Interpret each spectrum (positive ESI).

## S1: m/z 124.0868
strong [above 20% of base peak]: [124.0869 [precursor]]
medium [5-20%]: [83.0604 [C4H7N2+ loss of C2H3N]]
weak [below 5%]: [107.0603 [C6H7N2+ loss of NH3]; 97.0760 [C5H9N2+ loss of HCN]; 96.0682; 79.0180; 96.0443; 84.0445; 81.0143; 88.0231; 56.9653; 90.0195; 82.0650 [C5H8N+ loss of CH2N2]; 61.0399]
Result: The ion is C6H10N3+. Likely class: Diazines. Elutes at 440 s.

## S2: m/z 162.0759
strong [above 20% of base peak]: [98.0237 [C4H4NO2+ loss of C2H8O2]; 105.0335; 120.0655 [C4H10NO3+ loss of C2H2O]; 89.0184; 74.0603 [C3H8NO+ loss of C3H4O3]]
medium [5-20%]: [76.0394 [C2H6NO2+ loss of C4H6O2]; 102.0549 [C4H8NO2+ loss of C2H4O2]; 61.0400; 107.0288; 132.9695; 144.0656 [C6H10NO3+ loss of H2O]; 132.9905; 116.0705 [C5H10NO2+ loss of CH2O2]; 98.0601 [C5H8NO+ loss of CH2O2 + H2O]]
Result: C6H12NO4+; most likely C6H11NO4 as [M+H]+. No structure assigned. Elutes at 453 s.
Chance of each structure for C6H11NO4 [M+H]+: N-acetyl-threonine, CC(=O)NC(C(=O)O)C(C)O 6%; 3-hydroxybutyroyl glycine, CC(O)CC(=O)NCC(=O)O 4%; not listed 90%

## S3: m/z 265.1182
strong [above 20% of base peak]: [130.0499 [C5H8NO3+ (piece *C(CCC(N)=O)C(=O)O)]; 84.0444 [C4H6NO+ loss of C9H11NO3]; 136.0756 [C8H10NO+ (piece *NC(=O)Cc1ccccc1)]; 151.0754]
medium [5-20%]: [129.0655 [C5H9N2O2+ loss of C8H8O2]; 91.0540 [C7H7+ benzyl/tropylium]; 163.0020; 235.8165]
Result: Neutral formula C13H16N2O4 ([M+H]+); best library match Phenylacetylglutamine, SMILES NC(=O)CCC(NC(=O)Cc1ccccc1)C(=O)O. Isomers are not excluded. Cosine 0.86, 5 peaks. Elutes at 468 s.

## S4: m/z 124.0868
strong [above 20% of base peak]: [124.0869 [precursor]]
medium [5-20%]: [83.0604 [C4H7N2+ loss of C2H3N]]
weak [below 5%]: [107.0603 [C6H7N2+ loss of NH3]; 97.0760 [C5H9N2+ loss of HCN]; 84.0444; 96.0682; 96.0443; 79.0180; 90.0197; 84.0555 [C3H6N3+ loss of C3H4]; 82.0653 [C5H8N+ loss of CH2N2]; 88.0228; 80.0496 [C5H6N+ loss of CH4N2]; 81.0143]
Result: The ion is C6H10N3+. Elutes at 470 s.

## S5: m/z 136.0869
strong [above 20% of base peak]: [136.0869 [precursor]; 109.0758 [C6H9N2+ loss of HCN]; 91.0542]
medium [5-20%]: [95.0601 [C5H7N2+ loss of C2H3N]; 119.0606 [C7H7N2+ loss of NH3]; 118.0650; 73.0285; 55.0184]
weak [below 5%]: [91.0005; 92.0493 [C6H6N+ loss of CH4N2]; 108.0444; 80.0497 [C5H6N+ loss of C2H4N2]; 79.0543 [C6H7+ loss of CH3N3]; 96.0681]
Result: The ion is C7H10N3+. Elutes at 477 s.

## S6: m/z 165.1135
strong [above 20% of base peak]: [124.0869 [C6H10N3+ loss of C2H3N]; 165.1137 [precursor]; 83.0605 [C4H7N2+ loss of C4H6N2]; 148.0869 [C8H10N3+ loss of NH3]; 120.0808; 125.0821 [C5H9N4+ loss of C3H4]]
medium [5-20%]: [59.0608 [C2H7N2+ loss of C6H6N2]; 107.0604 [C6H7N2+ loss of C2H6N2]; 142.9671; 123.0914 [C7H11N2+ loss of CH2N2]; 125.0710; 115.9641; 108.0443; 147.0918]
Result: The ion is C8H13N4+. Elutes at 494 s.

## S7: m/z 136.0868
strong [above 20% of base peak]: [136.0869 [precursor]; 109.0760 [C6H9N2+ loss of HCN]; 91.0543]
medium [5-20%]: [95.0602 [C5H7N2+ loss of C2H3N]; 118.0649]
weak [below 5%]: [96.0554 [C4H6N3+ loss of C3H4]; 119.0602 [C7H7N2+ loss of NH3]; 92.0494 [C6H6N+ loss of CH4N2]; 55.0182; 94.0651 [C6H8N+ loss of CH2N2]; 96.0681; 108.0444; 73.0287; 79.0546 [C6H7+ loss of CH3N3]]
Result: The ion is C7H10N3+. Elutes at 515 s.

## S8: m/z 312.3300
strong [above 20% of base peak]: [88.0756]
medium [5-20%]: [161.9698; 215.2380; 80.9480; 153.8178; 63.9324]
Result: No annotation. Elutes at 516 s.

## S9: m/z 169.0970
strong [above 20% of base peak]: [95.0128 [C5H3O2+ loss of C3H10N2]; 84.0443 [C4H6NO+ loss of C4H7NO]; 89.0709 [C3H9N2O+ loss of C5H4O]; 100.0756 [C5H10NO+ loss of C3H3NO]; 130.0500; 124.0394 [C6H6NO2+ loss of C2H7N]; 169.0965 [precursor]; 72.0446 [C3H6NO+ loss of C5H7NO]; 124.0867]
medium [5-20%]: [110.0599 [C6H8NO+ loss of C2H5NO]; 152.0706 [C8H10NO2+ loss of NH3]; 70.0656 [C4H8N+ loss of C4H5NO2]; 109.0762 [C6H9N2+ loss of C2H4O2]; 125.0708 [C6H9N2O+ loss of C2H4O]]
Result: C8H13N2O2+; most likely C8H12N2O2 as [M+H]+. No structure assigned. Elutes at 522 s.
Chance of each structure for C8H12N2O2 [M+H]+: N-(3-aminopropyl)furan-2-carboxamide, NCCCNC(=O)c1ccco1 26%; not listed 74%

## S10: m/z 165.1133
strong [above 20% of base peak]: [124.0869 [C6H10N3+ loss of C2H3N]; 165.1133 [precursor]; 83.0604 [C4H7N2+ loss of C4H6N2]; 148.0867 [C8H10N3+ loss of NH3]; 125.0819 [C5H9N4+ loss of C3H4]; 120.0807]
medium [5-20%]: [107.0602 [C6H7N2+ loss of C2H6N2]; 59.0608 [C2H7N2+ loss of C6H6N2]; 125.0708; 123.0919 [C7H11N2+ loss of CH2N2]; 147.0915; 142.9667; 149.0821 [C7H9N4+ loss of CH4]]
weak [below 5%]: [108.0441]
Result: The ion is C8H13N4+. Elutes at 525 s.

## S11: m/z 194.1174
strong [above 20% of base peak]: [194.1170 [precursor]; 135.0440 [C8H7O2+ loss of C3H9N]; 153.0659; 170.9447]
medium [5-20%]: [58.0655 [C3H8N+ loss of C8H8O2]; 152.9333; 166.0858 [C9H12NO2+ loss of C2H4]]
weak [below 5%]: [107.0488 [C7H7O+ loss of C4H9NO]; 151.0975; 152.0813; 135.0910; 89.0594; 152.1177; 111.9682]
Result: The ion is C11H16NO2+. Elutes at 533 s.

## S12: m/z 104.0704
strong [above 20% of base peak]: [58.0656 [C3H8N+ loss of CH2O2]; 61.0400; 95.0491; 104.0705 [precursor]]
medium [5-20%]: [62.0434; 62.0371; 63.0442]
Result: C4H10NO2+; most likely C4H9NO2 as [M+H]+. No structure assigned. Elutes at 537 s.
Chance of each structure for C4H9NO2 [M+H]+: 2-aminobutyric acid, CCC(N)C(=O)O 22%; Dimethylglycine, CN(C)CC(=O)O 8%; not listed 70%

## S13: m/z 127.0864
strong [above 20% of base peak]: [127.0866 [precursor]; 59.0608 [C2H7N2+ loss of C4H4O]; 85.0760 [C4H9N2+ loss of C2H2O]; 85.0396 [C3H5N2O+ loss of C3H6]; 108.0442; 86.0601 [C4H8NO+ loss of C2H3N]; 82.0652 [C5H8N+ loss of CH3NO]; 69.0337 [C4H5O+ loss of C2H6N2]]
medium [5-20%]: [58.0655 [C3H8N+ loss of C3H3NO]; 84.0810 [C5H10N+ loss of HNCO]; 110.0599 [C6H8NO+ loss of NH3]; 109.0759 [C6H9N2+ loss of H2O]; 99.0914 [C5H11N2+ loss of CO]; 68.0499 [C4H6N+ loss of C2H5NO]]
Result: The ion is C6H11N2O+. Elutes at 538 s.

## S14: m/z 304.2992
strong [above 20% of base peak]: [304.2985 [precursor]; 80.0496 [C5H6N+]]
medium [5-20%]: [181.8864; 138.9027]
weak [below 5%]: [71.8858]
Result: The ion is C21H38N+. Elutes at 547 s.

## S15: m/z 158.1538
strong [above 20% of base peak]: [158.1540 [precursor]; 112.1120 [C7H14N+ loss of C2H6O]; 102.0913 [C5H12NO+ loss of C4H8]; 86.0964 [C5H12N+ loss of C4H8O]; 83.0492 [C5H7O+ loss of C4H13N]; 98.0602; 70.0654 [C4H8N+ loss of C5H12O]; 114.0665; 112.0754]
medium [5-20%]: [102.0549; 116.0708; 56.0499 [C3H6N+ loss of C6H14O]; 140.0704; 90.9765]
Result: C9H20NO+; most likely C9H19NO as [M+H]+. No structure assigned. Elutes at 548 s.

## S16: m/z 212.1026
strong [above 20% of base peak]: [212.1026 [precursor]; 194.0923 [C9H12N3O2+ loss of H2O]]
medium [5-20%]: [86.0601 [C4H8NO+ loss of C5H6N2O2]; 70.0653 [C4H8N+ loss of C5H6N2O3]]
weak [below 5%]: [166.0973 [C8H12N3O+ loss of CH2O2]; 114.0663 [C4H8N3O+ loss of C5H6O2]; 164.0820 [C8H10N3O+ loss of CH4O2]; 98.0599 [C5H8NO+ loss of C4H6N2O2]; 114.0548; 124.0869]
Result: C9H14N3O3+; most likely C9H13N3O3 as [M+H]+. No structure assigned. Elutes at 553 s.

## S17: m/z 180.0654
strong [above 20% of base peak]: [105.0335 [C7H5O+ loss of C2H5NO2]]
medium [5-20%]: [116.9719; 139.9877; 138.1023]
weak [below 5%]: [135.0553; 106.0368]
Result: The ion is C9H10NO3+. Elutes at 560 s.

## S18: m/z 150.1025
strong [above 20% of base peak]: [150.1024 [precursor]; 109.0761 [C6H9N2+ loss of C2H3N]; 86.0602]
medium [5-20%]: [110.0839; 133.0760 [C8H9N2+ loss of NH3]; 134.0711 [C7H8N3+ loss of CH4]; 68.0498 [C4H6N+ loss of C4H6N2]; 69.0450 [C3H5N2+ loss of C5H7N]; 91.0542 [C7H7+ loss of CH5N3]; 83.0604 [C4H7N2+ loss of C4H5N]; 110.0600; 123.0918 [C7H11N2+ loss of HCN]; 126.0546]
weak [below 5%]: [110.0712 [C5H8N3+ loss of C3H4]]
Result: The ion is C8H12N3+. Elutes at 567 s.

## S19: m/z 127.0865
strong [above 20% of base peak]: [127.0866 [precursor]; 59.0608 [C2H7N2+ loss of C4H4O]; 85.0761 [C4H9N2+ loss of C2H2O]; 69.0338 [C4H5O+ loss of C2H6N2]; 85.0398 [C3H5N2O+ loss of C3H6]; 108.0444]
medium [5-20%]: [86.0601 [C4H8NO+ loss of C2H3N]; 58.0656 [C3H8N+ loss of C3H3NO]; 109.0757 [C6H9N2+ loss of H2O]; 84.0809 [C5H10N+ loss of HNCO]; 68.0498 [C4H6N+ loss of C2H5NO]; 99.0919 [C5H11N2+ loss of CO]; 82.0653 [C5H8N+ loss of CH3NO]; 86.0965]
Result: The ion is C6H11N2O+. Elutes at 568 s.

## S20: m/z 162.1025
strong [above 20% of base peak]: [162.1024 [precursor]]
medium [5-20%]: [122.0707 [C6H8N3+ loss of C3H4]]
weak [below 5%]: [121.0759 [C7H9N2+ loss of C2H3N]; 140.0818; 122.0842 [C7H10N2+•]; 91.0544 [C7H7+ loss of C2H5N3]; 74.0602; 120.0552 [C6H6N3+ loss of C3H6]; 103.0391; 94.9256]
Result: The ion is C9H12N3+. Elutes at 573 s.

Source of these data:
Organism or sample type: Homo sapiens
MS platform: Q Exactive
Preparation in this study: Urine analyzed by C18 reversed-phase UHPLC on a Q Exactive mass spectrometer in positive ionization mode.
Material: urine
Clinical group: healthy
Method: C18 RP-UHPLC positive mode, Q Exactive
Project: SEED Grants - - Urine
